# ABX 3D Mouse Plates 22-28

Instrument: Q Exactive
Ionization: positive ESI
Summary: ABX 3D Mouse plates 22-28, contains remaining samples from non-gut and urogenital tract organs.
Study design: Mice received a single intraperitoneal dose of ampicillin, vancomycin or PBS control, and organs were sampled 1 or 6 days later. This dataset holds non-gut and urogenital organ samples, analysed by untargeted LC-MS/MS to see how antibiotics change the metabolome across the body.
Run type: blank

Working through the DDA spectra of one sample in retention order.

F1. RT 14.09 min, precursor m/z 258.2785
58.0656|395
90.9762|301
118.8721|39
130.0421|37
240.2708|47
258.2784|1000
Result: Ion formula C16H36NO+; adduct and structure open.
Peak assignments: 258.2784: C16H36NO+ precursor; 58.0656: C3H8N+

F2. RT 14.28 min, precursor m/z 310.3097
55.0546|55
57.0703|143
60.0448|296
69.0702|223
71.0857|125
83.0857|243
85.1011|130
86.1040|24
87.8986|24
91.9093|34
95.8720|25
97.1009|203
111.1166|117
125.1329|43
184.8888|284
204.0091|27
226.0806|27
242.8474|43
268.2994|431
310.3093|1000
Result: Ion formula C20H40NO+; adduct and structure open.
Peak assignments: 310.3093: C20H40NO+ precursor; 268.2994: C18H38N+; 125.1329: C9H17+; 111.1166: C8H15+; 97.1009: C7H13+; 85.1011: C6H13+; 83.0857: C6H11+; 71.0857: C5H11+; 69.0702: C5H9+; 60.0448: C2H6NO+; 57.0703: C4H9+; 55.0546: C4H7+
Possible structures for C20H39NO [M+H]+ (probability): N-[(Z)-octadec-9-enyl]acetamide, CCCCCCCCC=CCCCCCCCCNC(C)=O 0.30; not listed 0.70

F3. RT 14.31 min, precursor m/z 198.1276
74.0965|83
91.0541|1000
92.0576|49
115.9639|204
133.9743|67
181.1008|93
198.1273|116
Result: Ion formula C14H16N+; adduct and structure open.
Peak assignments: 198.1273: C14H16N+ precursor; 181.1008: C14H13+; 91.0541: C7H7+

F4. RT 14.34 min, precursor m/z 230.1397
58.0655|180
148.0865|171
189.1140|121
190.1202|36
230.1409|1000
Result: Ion formula C12H16N5+; adduct and structure open.
Peak assignments: 230.1409: C12H16N5+ precursor; 189.1140: C10H13N4+; 148.0865: C8H10N3+; 58.0655: C3H8N+
